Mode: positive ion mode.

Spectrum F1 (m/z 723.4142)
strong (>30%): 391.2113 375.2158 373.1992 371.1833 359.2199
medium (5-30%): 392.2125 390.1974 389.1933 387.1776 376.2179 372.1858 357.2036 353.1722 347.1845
Not annotated. tR 233 s.

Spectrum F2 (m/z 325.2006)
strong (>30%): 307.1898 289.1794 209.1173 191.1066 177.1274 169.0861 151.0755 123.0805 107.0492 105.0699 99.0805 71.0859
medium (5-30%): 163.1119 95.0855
The ion is C18H29O5+. (p = 1.00). tR 234 s.
Peaks: 71.0859: C5H11+; 95.0855: C7H11+; 99.0805: C6H11O+; 105.0699: C8H9+; 107.0492: C7H7O+; 123.0805: C8H11O+; 151.0755: C9H11O2+ (loss of C9H18O3); 163.1119: C11H15O+ (loss of C7H14O4); 169.0861: C9H13O3+ (loss of C9H16O2); 177.1274: C12H17O+ (loss of C6H12O4); 191.1066: C12H15O2+ (loss of C6H14O3); 209.1173: C12H17O3+ (loss of C6H12O2); 289.1794: C18H25O3+ (loss of 2 H2O); 307.1898: C18H27O4+ (loss of H2O)

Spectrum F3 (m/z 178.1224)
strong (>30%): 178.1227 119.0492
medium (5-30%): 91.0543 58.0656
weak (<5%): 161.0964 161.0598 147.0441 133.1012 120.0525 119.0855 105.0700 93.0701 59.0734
The ion is C11H16NO+. (p = 1.00). tR 234 s.
Peaks: 58.0656: C3H8N+ (loss of C8H8O); 91.0543: C7H7+ (loss of C4H9NO); 119.0492: C8H7O+ (loss of C3H9N); 133.1012: C10H13+ (loss of CH3NO); 178.1227: C11H16NO+ (precursor)
Possible structures for C11H16NO [M]+ (probability): (2-formylphenyl)methyl-trimethylazanium, C[N+](C)(C)Cc1ccccc1C=O, p=0.16; trimethyl(phenacyl)azanium, C[N+](C)(C)CC(=O)c1ccccc1, p=0.09; (3-formylphenyl)methyl-trimethylazanium, C[N+](C)(C)Cc1cccc(C=O)c1, p=0.06; not listed, p=0.69

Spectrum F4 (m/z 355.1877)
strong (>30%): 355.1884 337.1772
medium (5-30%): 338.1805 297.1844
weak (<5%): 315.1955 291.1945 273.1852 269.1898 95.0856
The ion is C20H28NaO4+. (p = 0.99). tR 234 s.
Peaks: 297.1844: C20H25O2+ (loss of H3NaO2); 337.1772: C20H26NaO3+ (loss of H2O); 355.1884: C20H28NaO4+ (precursor)

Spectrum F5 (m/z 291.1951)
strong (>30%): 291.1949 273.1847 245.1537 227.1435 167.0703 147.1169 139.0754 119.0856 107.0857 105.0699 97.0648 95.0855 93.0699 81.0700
The ion is C18H27O3+. (p = 0.99). tR 235 s.
Peaks: 81.0700: C6H9+; 93.0699: C7H9+ (loss of C11H18O3); 95.0855: C7H11+ (loss of C11H16O3); 97.0648: C6H9O+ (loss of C12H18O2); 105.0699: C8H9+ (loss of C10H18O3); 107.0857: C8H11+ (loss of C10H16O3); 119.0856: C9H11+ (loss of C9H16O3); 139.0754: C8H11O2+ (loss of C10H16O); 147.1169: C11H15+ (loss of C7H12O3); 167.0703: C9H11O3+ (loss of C9H16); 227.1435: C16H19O+ (loss of C2H8O2); 245.1537: C16H21O2+ (loss of C2H6O); 273.1847: C18H25O2+ (loss of H2O); 291.1949: C18H27O3+ (precursor)

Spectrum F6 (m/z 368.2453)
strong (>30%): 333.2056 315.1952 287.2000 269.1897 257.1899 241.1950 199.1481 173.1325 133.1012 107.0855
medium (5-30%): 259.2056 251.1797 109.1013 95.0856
Ion C20H34NO5+, likely [M+NH4]+ of C20H30O5; structure open. (p = 0.98). tR 236 s.
Peaks: 95.0856: C7H11+; 107.0855: C8H11+; 109.1013: C8H13+; 133.1012: C10H13+; 173.1325: C13H17+ (loss of C7H17NO5); 199.1481: C15H19+ (loss of C5H15NO5); 241.1950: C18H25+ (loss of C2H9NO5); 251.1797: C19H23+ (loss of CH11NO5); 257.1899: C18H25O+ (loss of C2H9NO4); 259.2056: C18H27O+ (loss of C2H7NO4); 269.1897: C19H25O+ (loss of CH9NO4); 287.2000: C19H27O2+ (loss of CH7NO3); 315.1952: C20H27O3+ (loss of 2 H2O + NH3); 333.2056: C20H29O4+ (loss of H2O + NH3)

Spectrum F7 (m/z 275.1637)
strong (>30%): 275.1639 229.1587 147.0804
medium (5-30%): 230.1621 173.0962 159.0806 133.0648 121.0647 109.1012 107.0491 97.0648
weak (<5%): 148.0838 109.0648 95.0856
The ion is C17H23O3+. Class: Prenol lipids. Possibly formed in the source. (p = 1.00). tR 237 s.
Peaks: 95.0856: C7H11+ (loss of C10H12O3); 97.0648: C6H9O+ (loss of C11H14O2); 107.0491: C7H7O+ (loss of C10H16O2); 109.0648: C7H9O+ (loss of C10H14O2); 109.1012: C8H13+ (loss of C9H10O3); 121.0647: C8H9O+ (loss of C9H14O2); 133.0648: C9H9O+ (loss of C8H14O2); 147.0804: C10H11O+ (loss of C7H12O2); 159.0806: C11H11O+ (loss of C6H12O2); 173.0962: C12H13O+ (loss of C5H10O2); 229.1587: C16H21O+ (loss of CH2O2); 275.1639: C17H23O3+ (precursor)

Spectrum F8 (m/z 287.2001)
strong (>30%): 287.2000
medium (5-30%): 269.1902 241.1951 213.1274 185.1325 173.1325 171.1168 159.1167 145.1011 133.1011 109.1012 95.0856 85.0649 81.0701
The ion is C19H27O2+. (p = 1.00). tR 238 s.
Peaks: 81.0701: C6H9+; 85.0649: C5H9O+; 95.0856: C7H11+ (loss of C12H16O2); 109.1012: C8H13+ (loss of C11H14O2); 133.1011: C10H13+ (loss of C9H14O2); 145.1011: C11H13+ (loss of C8H14O2); 159.1167: C12H15+ (loss of C7H12O2); 171.1168: C13H15+ (loss of C6H12O2); 173.1325: C13H17+ (loss of C6H10O2); 185.1325: C14H17+ (loss of C5H10O2); 213.1274: C15H17O+ (loss of C4H10O); 241.1951: C18H25+ (loss of CH2O2); 269.1902: C19H25O+ (loss of H2O); 287.2000: C19H27O2+ (precursor)

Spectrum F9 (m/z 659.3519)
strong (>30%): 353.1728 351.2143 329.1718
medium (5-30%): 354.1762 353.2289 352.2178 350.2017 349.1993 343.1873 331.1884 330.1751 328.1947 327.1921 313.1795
No annotation. tR 240 s.

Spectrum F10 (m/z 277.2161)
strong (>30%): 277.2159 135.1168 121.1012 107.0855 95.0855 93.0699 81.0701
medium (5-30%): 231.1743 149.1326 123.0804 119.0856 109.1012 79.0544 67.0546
The ion is C18H29O2+. (p = 1.00). tR 240 s.
Peaks: 67.0546: C5H7+; 79.0544: C6H7+ (loss of C12H22O2); 81.0701: C6H9+ (loss of C12H20O2); 93.0699: C7H9+ (loss of C11H20O2); 95.0855: C7H11+ (loss of C11H18O2); 107.0855: C8H11+ (loss of C10H18O2); 109.1012: C8H13+ (loss of C10H16O2); 119.0856: C9H11+ (loss of C9H18O2); 121.1012: C9H13+ (loss of C9H16O2); 123.0804: C8H11O+ (loss of C10H18O); 135.1168: C10H15+ (loss of C8H14O2); 149.1326: C11H17+ (loss of C7H12O2); 231.1743: C16H23O+ (loss of C2H6O); 277.2159: C18H29O2+ (precursor)

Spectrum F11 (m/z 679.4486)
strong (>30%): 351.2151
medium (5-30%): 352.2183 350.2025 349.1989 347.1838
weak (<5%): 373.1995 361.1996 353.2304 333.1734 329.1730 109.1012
Unknown. tR 243 s.

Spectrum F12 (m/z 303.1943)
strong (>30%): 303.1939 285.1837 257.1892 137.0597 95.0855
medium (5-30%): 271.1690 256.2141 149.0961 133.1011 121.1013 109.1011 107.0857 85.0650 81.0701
The ion is C19H27O3+. (p = 0.99). tR 245 s.
Peaks: 81.0701: C6H9+; 85.0650: C5H9O+; 95.0855: C7H11+; 107.0857: C8H11+ (loss of C11H16O3); 109.1011: C8H13+ (loss of C11H14O3); 121.1013: C9H13+ (loss of C10H14O3); 133.1011: C10H13+ (loss of C9H14O3); 137.0597: C8H9O2+ (loss of C11H18O); 149.0961: C10H13O+ (loss of C9H14O2); 257.1892: C18H25O+ (loss of CH2O2); 271.1690: C18H23O2+ (loss of CH4O); 285.1837: C19H25O2+ (loss of H2O); 303.1939: C19H27O3+ (precursor)

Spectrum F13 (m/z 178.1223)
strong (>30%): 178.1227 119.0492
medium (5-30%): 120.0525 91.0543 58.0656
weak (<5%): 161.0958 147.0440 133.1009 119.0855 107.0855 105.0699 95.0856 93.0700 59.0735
The ion is C11H16NO+. (p = 1.00). tR 245 s.
Peaks: 58.0656: C3H8N+ (loss of C8H8O); 91.0543: C7H7+ (loss of C4H9NO); 119.0492: C8H7O+ (loss of C3H9N); 133.1009: C10H13+ (loss of CH3NO); 178.1227: C11H16NO+ (precursor)
Possible structures for C11H16NO [M]+ (probability): (2-formylphenyl)methyl-trimethylazanium, C[N+](C)(C)Cc1ccccc1C=O, p=0.16; trimethyl(phenacyl)azanium, C[N+](C)(C)CC(=O)c1ccccc1, p=0.09; (3-formylphenyl)methyl-trimethylazanium, C[N+](C)(C)Cc1cccc(C=O)c1, p=0.06; not listed, p=0.69

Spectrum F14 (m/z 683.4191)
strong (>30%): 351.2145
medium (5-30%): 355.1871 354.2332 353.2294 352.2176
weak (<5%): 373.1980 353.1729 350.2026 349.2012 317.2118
Not annotated. tR 245 s.

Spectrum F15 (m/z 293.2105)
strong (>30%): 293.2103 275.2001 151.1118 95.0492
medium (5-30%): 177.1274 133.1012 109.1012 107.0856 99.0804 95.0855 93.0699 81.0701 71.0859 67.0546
The ion is C18H29O3+. (p = 1.00). tR 246 s.
Peaks: 67.0546: C5H7+; 71.0859: C5H11+; 81.0701: C6H9+; 93.0699: C7H9+; 95.0492: C6H7O+ (loss of C12H22O2); 95.0855: C7H11+ (loss of C11H18O3); 99.0804: C6H11O+ (loss of C12H18O2); 107.0856: C8H11+ (loss of C10H18O3); 109.1012: C8H13+ (loss of C10H16O3); 133.1012: C10H13+ (loss of C8H16O3); 151.1118: C10H15O+ (loss of C8H14O2); 177.1274: C12H17O+ (loss of C6H12O2); 275.2001: C18H27O2+ (loss of H2O); 293.2103: C18H29O3+ (precursor)

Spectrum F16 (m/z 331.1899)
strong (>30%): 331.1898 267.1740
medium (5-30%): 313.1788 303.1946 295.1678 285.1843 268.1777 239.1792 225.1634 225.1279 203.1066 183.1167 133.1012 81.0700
The ion is C20H27O4+. (p = 1.00). tR 246 s.
Peaks: 81.0700: C6H9+; 133.1012: C10H13+ (loss of C10H14O4); 183.1167: C14H15+ (loss of C6H12O4); 203.1066: C13H15O2+ (loss of C7H12O2); 225.1279: C16H17O+ (loss of C4H10O3); 225.1634: C17H21+ (loss of C3H6O4); 239.1792: C18H23+ (loss of C2H4O4); 267.1740: C19H23O+ (loss of CH2O2 + H2O); 285.1843: C19H25O2+ (loss of CH2O2); 295.1678: C20H23O2+ (loss of 2 H2O); 303.1946: C19H27O3+ (loss of CO); 313.1788: C20H25O3+ (loss of H2O); 331.1898: C20H27O4+ (precursor)

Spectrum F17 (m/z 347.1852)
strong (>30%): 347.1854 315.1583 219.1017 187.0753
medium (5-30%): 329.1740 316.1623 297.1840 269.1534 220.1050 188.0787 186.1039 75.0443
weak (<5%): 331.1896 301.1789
The ion is C20H27O5+. (p = 1.00). tR 249 s.
Peaks: 75.0443: C3H7O2+; 186.1039: C13H14O+•; 187.0753: C12H11O2+ (loss of C8H16O3); 219.1017: C13H15O3+ (loss of C7H12O2); 269.1534: C18H21O2+ (loss of C2H6O3); 301.1789: C19H25O3+ (loss of CH2O2); 315.1583: C19H23O4+ (loss of CH4O); 329.1740: C20H25O4+ (loss of H2O); 347.1854: C20H27O5+ (precursor)

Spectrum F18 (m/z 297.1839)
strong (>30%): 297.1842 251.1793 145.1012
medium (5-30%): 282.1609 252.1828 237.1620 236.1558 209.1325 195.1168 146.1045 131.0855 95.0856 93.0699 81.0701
The ion is C20H25O2+. (p = 1.00). tR 249 s.
Peaks: 81.0701: C6H9+; 93.0699: C7H9+; 95.0856: C7H11+; 131.0855: C10H11+ (loss of C10H14O2); 145.1012: C11H13+ (loss of C9H12O2); 195.1168: C15H15+ (loss of C5H10O2); 209.1325: C16H17+ (loss of C4H8O2); 236.1558: C18H20+•; 251.1793: C19H23+ (loss of CH2O2); 282.1609: C19H22O2+•; 297.1842: C20H25O2+ (precursor)

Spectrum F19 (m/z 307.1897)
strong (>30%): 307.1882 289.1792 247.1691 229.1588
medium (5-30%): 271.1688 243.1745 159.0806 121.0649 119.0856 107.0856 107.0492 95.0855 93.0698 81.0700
Not annotated. tR 251 s.

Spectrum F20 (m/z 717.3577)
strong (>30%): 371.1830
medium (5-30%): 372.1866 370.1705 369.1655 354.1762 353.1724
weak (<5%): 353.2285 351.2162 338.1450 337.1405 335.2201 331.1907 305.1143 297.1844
No annotation. tR 251 s.

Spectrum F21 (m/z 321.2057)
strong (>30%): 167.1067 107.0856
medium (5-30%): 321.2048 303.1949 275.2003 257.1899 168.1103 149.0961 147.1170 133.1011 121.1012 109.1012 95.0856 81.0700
The ion is C19H29O4+. (p = 0.99). tR 253 s.
Peaks: 81.0700: C6H9+; 95.0856: C7H11+; 107.0856: C8H11+; 109.1012: C8H13+; 121.1012: C9H13+; 133.1011: C10H13+ (loss of C9H16O4); 147.1170: C11H15+ (loss of C8H14O4); 149.0961: C10H13O+ (loss of C9H16O3); 167.1067: C10H15O2+ (loss of C9H14O2); 257.1899: C18H25O+ (loss of CH2O2 + H2O); 275.2003: C18H27O2+ (loss of CH2O2); 303.1949: C19H27O3+ (loss of H2O); 321.2048: C19H29O4+ (precursor)

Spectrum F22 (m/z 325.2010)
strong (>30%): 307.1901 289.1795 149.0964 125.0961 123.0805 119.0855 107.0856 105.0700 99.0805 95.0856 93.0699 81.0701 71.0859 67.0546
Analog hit: FA 18:2;O3 | [M+H-2H2O]+ | delta +31.9898 | +O2. 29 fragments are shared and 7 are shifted. That gives C18H29O5+. Probably two more oxygens; the site is not known. The formula is firmer than the structure. tR 256 s.
Peaks: 67.0546: C5H7+; 81.0701: C6H9+; 93.0699: C7H9+; 95.0856: C7H11+; 105.0700: C8H9+; 107.0856: C8H11+; 119.0855: C9H11+; 123.0805: C8H11O+; 125.0961: C8H13O+; 149.0964: C10H13O+ (loss of C8H16O4); 289.1795: C18H25O3+ (loss of 2 H2O); 307.1901: C18H27O4+ (loss of H2O)

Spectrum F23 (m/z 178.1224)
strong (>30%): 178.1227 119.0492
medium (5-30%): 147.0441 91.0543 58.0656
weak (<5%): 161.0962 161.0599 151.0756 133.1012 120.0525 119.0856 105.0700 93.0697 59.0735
The ion is C11H16NO+. (p = 1.00). tR 256 s.
Peaks: 58.0656: C3H8N+ (loss of C8H8O); 91.0543: C7H7+ (loss of C4H9NO); 119.0492: C8H7O+ (loss of C3H9N); 119.0856: C9H11+ (loss of C2H5NO); 133.1012: C10H13+ (loss of CH3NO); 178.1227: C11H16NO+ (precursor)
Possible structures for C11H16NO [M]+ (probability): (2-formylphenyl)methyl-trimethylazanium, C[N+](C)(C)Cc1ccccc1C=O, p=0.16; trimethyl(phenacyl)azanium, C[N+](C)(C)CC(=O)c1ccccc1, p=0.09; (3-formylphenyl)methyl-trimethylazanium, C[N+](C)(C)Cc1cccc(C=O)c1, p=0.06; not listed, p=0.69

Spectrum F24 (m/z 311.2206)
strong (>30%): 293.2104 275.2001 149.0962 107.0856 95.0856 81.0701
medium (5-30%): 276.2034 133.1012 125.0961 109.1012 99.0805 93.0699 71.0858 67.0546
The ion is C18H31O4+. (p = 1.00). tR 257 s.
Peaks: 67.0546: C5H7+; 71.0858: C5H11+; 81.0701: C6H9+; 93.0699: C7H9+; 95.0856: C7H11+; 99.0805: C6H11O+; 107.0856: C8H11+; 109.1012: C8H13+; 125.0961: C8H13O+ (loss of C10H18O3); 133.1012: C10H13+ (loss of C8H18O4); 149.0962: C10H13O+ (loss of C8H18O3); 275.2001: C18H27O2+ (loss of 2 H2O); 293.2104: C18H29O3+ (loss of H2O)

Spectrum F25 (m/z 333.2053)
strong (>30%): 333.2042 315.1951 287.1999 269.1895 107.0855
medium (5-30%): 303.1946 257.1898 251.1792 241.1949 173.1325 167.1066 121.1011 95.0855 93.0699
The ion is C20H29O4+. (p = 1.00). tR 257 s.
Peaks: 93.0699: C7H9+; 95.0855: C7H11+; 107.0855: C8H11+; 121.1011: C9H13+; 167.1066: C10H15O2+ (loss of C10H14O2); 173.1325: C13H17+ (loss of C7H12O4); 241.1949: C18H25+ (loss of C2H4O4); 251.1792: C19H23+ (loss of CH6O4); 257.1898: C18H25O+ (loss of C2H4O3); 269.1895: C19H25O+ (loss of CH2O2 + H2O); 287.1999: C19H27O2+ (loss of CH2O2); 303.1946: C19H27O3+ (loss of CH2O); 315.1951: C20H27O3+ (loss of H2O); 333.2042: C20H29O4+ (precursor)

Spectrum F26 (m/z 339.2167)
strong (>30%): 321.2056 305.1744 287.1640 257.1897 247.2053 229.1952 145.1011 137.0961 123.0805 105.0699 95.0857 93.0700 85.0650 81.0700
The ion is C19H31O5+. (p = 0.99). tR 259 s.
Peaks: 81.0700: C6H9+; 85.0650: C5H9O+; 93.0700: C7H9+; 95.0857: C7H11+; 105.0699: C8H9+; 123.0805: C8H11O+; 137.0961: C9H13O+; 145.1011: C11H13+ (loss of C8H18O5); 229.1952: C17H25+ (loss of C2H6O5); 247.2053: C17H27O+ (loss of C2H4O4); 257.1897: C18H25O+ (loss of CH6O4); 287.1640: C18H23O3+ (loss of CH8O2); 305.1744: C18H25O4+ (loss of CH6O); 321.2056: C19H29O4+ (loss of H2O)

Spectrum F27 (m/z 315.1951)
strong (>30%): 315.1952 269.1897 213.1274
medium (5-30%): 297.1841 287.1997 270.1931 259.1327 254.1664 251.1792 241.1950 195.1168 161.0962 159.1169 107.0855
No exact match. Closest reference: 7-oxo-13-epi-pimara-8,15-dien-18-oic acid, C=CC1(C)CCC2=C(C1)C(=O)CC1C(C)(C(=O)O)CCCC21C ([M+H]+ 317.2111), shifted by -2.0157 (-H2). 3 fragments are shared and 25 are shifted. Formula C20H26O3, [M+H]+. Reads as two fewer hydrogens (one more ring or double bond). Treat the relationship as a lead only. tR 262 s.
Peaks: 107.0855: C8H11+; 159.1169: C12H15+ (loss of C8H12O3); 161.0962: C11H13O+ (loss of C9H14O2); 195.1168: C15H15+ (loss of C5H12O3); 213.1274: C15H17O+ (loss of C5H10O2); 241.1950: C18H25+ (loss of C2H2O3); 251.1792: C19H23+ (loss of CH2O2 + H2O); 259.1327: C16H19O3+ (loss of C4H8); 269.1897: C19H25O+ (loss of CH2O2); 297.1841: C20H25O2+ (loss of H2O); 315.1952: C20H27O3+ (precursor)

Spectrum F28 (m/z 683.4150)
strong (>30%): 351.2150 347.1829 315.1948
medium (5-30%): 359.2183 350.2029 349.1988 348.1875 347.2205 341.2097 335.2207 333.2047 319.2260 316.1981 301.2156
Unassigned. tR 263 s.

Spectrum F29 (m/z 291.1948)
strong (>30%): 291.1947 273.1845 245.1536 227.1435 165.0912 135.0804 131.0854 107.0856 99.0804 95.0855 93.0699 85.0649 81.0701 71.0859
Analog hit: FA 18:4;O | [M+H-H2O]+ | delta +15.9949 | +O. 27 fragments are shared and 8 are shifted. Ion formula C18H27O3+. The link is tentative. tR 264 s.
Peaks: 81.0701: C6H9+; 85.0649: C5H9O+; 93.0699: C7H9+ (loss of C11H18O3); 95.0855: C7H11+ (loss of C11H16O3); 99.0804: C6H11O+ (loss of C12H16O2); 107.0856: C8H11+ (loss of C10H16O3); 131.0854: C10H11+ (loss of C8H16O3); 135.0804: C9H11O+ (loss of C9H16O2); 165.0912: C10H13O2+ (loss of C8H14O); 273.1845: C18H25O2+ (loss of H2O); 291.1947: C18H27O3+ (precursor)

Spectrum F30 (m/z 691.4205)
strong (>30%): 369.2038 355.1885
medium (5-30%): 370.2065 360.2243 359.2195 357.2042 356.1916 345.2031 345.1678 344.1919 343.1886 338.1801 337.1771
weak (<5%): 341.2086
Unknown. tR 265 s.

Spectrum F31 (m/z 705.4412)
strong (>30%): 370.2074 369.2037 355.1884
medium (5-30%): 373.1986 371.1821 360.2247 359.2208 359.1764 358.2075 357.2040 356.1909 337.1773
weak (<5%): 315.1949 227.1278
No confident match or formula. tR 266 s.

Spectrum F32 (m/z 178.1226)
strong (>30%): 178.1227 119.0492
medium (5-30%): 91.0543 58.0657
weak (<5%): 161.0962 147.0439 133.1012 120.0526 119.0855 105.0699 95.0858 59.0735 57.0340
The ion is C11H16NO+. (p = 1.00). tR 266 s.
Peaks: 58.0657: C3H8N+ (loss of C8H8O); 91.0543: C7H7+ (loss of C4H9NO); 119.0492: C8H7O+ (loss of C3H9N); 119.0855: C9H11+ (loss of C2H5NO); 133.1012: C10H13+ (loss of CH3NO); 178.1227: C11H16NO+ (precursor)
Possible structures for C11H16NO [M]+ (probability): (3-formylphenyl)methyl-trimethylazanium, C[N+](C)(C)Cc1cccc(C=O)c1, p=0.34; (2-formylphenyl)methyl-trimethylazanium, C[N+](C)(C)Cc1ccccc1C=O, p=0.27; trimethyl(phenacyl)azanium, C[N+](C)(C)CC(=O)c1ccccc1, p=0.16; (4-formylphenyl)methyl-trimethylazanium, C[N+](C)(C)Cc1ccc(C=O)cc1, p=0.04; not listed, p=0.19

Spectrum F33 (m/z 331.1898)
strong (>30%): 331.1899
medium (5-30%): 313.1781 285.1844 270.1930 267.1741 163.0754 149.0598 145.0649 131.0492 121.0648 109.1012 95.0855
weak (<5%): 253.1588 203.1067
The ion is C20H27O4+. (p = 1.00). tR 267 s.
Peaks: 95.0855: C7H11+; 109.1012: C8H13+; 121.0648: C8H9O+; 131.0492: C9H7O+; 145.0649: C10H9O+ (loss of C10H18O3); 149.0598: C9H9O2+ (loss of C11H18O2); 163.0754: C10H11O2+ (loss of C10H16O2); 203.1067: C13H15O2+ (loss of C7H12O2); 253.1588: C18H21O+ (loss of C2H6O3); 267.1741: C19H23O+ (loss of CH2O2 + H2O); 285.1844: C19H25O2+ (loss of CH2O2); 331.1899: C20H27O4+ (precursor)

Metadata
Organism: Mus musculus
MS platform: Q Exactive
Study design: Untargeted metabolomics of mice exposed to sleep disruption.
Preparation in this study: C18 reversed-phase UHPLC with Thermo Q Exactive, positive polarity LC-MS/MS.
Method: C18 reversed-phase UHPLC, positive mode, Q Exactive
Strain: C57BL/6N
Treatment: sleep disruption (group not specified)
Project: ONR MouseStudy
Accession: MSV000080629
